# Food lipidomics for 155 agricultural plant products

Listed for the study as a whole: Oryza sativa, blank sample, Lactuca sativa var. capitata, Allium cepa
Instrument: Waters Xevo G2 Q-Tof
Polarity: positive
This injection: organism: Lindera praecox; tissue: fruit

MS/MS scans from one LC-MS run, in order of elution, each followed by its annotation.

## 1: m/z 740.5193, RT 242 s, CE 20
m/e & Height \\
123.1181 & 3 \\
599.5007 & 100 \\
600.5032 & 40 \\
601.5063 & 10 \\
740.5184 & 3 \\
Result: Fragments are those of a phosphatidylethanolamine. Mass fits PE 36:4, C41H74NO8P, as [M+H]+.
Peaks:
  599.5007 = C39H67O4+
  740.5184 = precursor

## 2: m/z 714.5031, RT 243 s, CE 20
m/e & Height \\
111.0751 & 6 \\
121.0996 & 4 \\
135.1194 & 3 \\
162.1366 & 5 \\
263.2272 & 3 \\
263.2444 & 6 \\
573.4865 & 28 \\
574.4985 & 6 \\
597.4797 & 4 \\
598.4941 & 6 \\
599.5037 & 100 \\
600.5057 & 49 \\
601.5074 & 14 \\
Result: Composition C39H73NO8P+; not identified further. Class: Glycerophospholipids. Estimated probability 0.93.
Peaks:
  573.4865 = C37H65O4+
  598.4941 = C35H69NO4P+

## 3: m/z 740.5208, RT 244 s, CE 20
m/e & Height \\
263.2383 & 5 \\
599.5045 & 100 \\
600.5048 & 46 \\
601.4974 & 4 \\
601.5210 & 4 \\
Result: phosphatidylethanolamine; PE 36:4; C41H74NO8P; [M+H]+. Only the total of carbons and double bonds is known.
Peaks:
  263.2383 = C18H31O+
  599.5045 = C39H67O4+
  601.4974 = C35H70O5P+
  601.5210 = C39H69O4+

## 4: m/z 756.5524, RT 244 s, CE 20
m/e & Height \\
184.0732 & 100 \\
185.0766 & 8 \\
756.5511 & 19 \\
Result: Ion C42H79NO8P+, likely [M+H]+ of C42H78NO8P; structure open. Class: Glycerophospholipids. Estimated probability 0.98.
Peaks:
  184.0732 = C5H15NO4P+
  756.5511 = precursor

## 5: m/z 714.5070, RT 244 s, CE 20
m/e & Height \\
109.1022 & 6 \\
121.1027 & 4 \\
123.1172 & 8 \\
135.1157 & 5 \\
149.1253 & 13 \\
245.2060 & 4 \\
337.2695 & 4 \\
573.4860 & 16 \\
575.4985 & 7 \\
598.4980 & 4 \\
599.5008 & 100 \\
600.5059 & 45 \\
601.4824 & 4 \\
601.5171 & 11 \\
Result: Composition C39H73NO8P+; not identified further. Class: Glycerophospholipids. Estimated probability 0.93.
Peaks:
  109.1022 = C8H13+
  123.1172 = C9H15+
  135.1157 = C10H15+
  573.4860 = C37H65O4+
  601.4824 = C38H65O5+

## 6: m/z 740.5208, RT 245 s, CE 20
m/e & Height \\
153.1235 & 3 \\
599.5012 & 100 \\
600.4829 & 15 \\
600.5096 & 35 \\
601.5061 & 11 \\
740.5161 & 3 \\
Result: Fragments are those of a phosphatidylethanolamine. Mass fits PE 36:4, C41H74NO8P, as [M+H]+.
Peaks:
  599.5012 = C39H67O4+
  600.5096 = C35H71NO4P+
  740.5161 = precursor

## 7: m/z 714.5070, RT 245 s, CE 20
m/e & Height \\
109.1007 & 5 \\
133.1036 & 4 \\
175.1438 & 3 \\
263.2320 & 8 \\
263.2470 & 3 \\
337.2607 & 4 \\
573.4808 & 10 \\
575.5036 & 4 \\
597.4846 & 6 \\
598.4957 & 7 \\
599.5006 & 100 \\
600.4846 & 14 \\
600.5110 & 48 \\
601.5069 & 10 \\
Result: Composition C39H73NO8P+; not identified further. Class: Glycerophospholipids. Estimated probability 0.93.
Peaks:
  109.1007 = C8H13+
  575.5036 = C37H67O4+
  598.4957 = C35H69NO4P+
  600.5110 = C35H71NO4P+

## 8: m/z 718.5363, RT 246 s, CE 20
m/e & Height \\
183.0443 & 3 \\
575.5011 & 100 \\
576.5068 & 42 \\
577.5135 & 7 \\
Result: Composition C39H77NO8P+; not identified further. This ion alone may not settle the call. Estimated probability 0.90.

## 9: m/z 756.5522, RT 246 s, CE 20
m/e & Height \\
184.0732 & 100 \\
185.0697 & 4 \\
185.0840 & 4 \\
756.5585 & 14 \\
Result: Ion C42H79NO8P+, likely [M+H]+ of C42H78NO8P; structure open. Class: Glycerophospholipids. Estimated probability 0.98.
Peaks:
  184.0732 = C5H15NO4P+
  756.5585 = precursor

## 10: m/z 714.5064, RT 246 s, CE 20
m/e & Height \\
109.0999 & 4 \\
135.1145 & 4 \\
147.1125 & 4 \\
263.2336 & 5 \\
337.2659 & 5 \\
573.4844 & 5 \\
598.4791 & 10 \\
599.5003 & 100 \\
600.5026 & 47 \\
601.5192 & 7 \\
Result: Composition C39H73NO8P+; not identified further. Class: Glycerophospholipids. Estimated probability 0.93.
Peaks:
  573.4844 = C37H65O4+

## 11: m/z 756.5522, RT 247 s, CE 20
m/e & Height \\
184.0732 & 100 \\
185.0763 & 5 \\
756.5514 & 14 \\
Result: Ion C42H79NO8P+, likely [M+H]+ of C42H78NO8P; structure open. Class: Glycerophospholipids. Estimated probability 0.98.
Peaks:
  184.0732 = C5H15NO4P+
  756.5514 = precursor

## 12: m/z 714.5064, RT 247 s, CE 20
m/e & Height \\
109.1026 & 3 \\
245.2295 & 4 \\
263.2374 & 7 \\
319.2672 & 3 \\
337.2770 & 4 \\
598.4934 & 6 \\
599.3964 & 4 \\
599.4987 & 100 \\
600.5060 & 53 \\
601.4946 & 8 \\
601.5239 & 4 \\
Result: Composition C39H73NO8P+; not identified further. Class: Glycerophospholipids. Estimated probability 0.93.
Peaks:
  263.2374 = C18H31O+
  598.4934 = C35H69NO4P+
  600.5060 = C35H71NO4P+
  601.4946 = C35H70O5P+
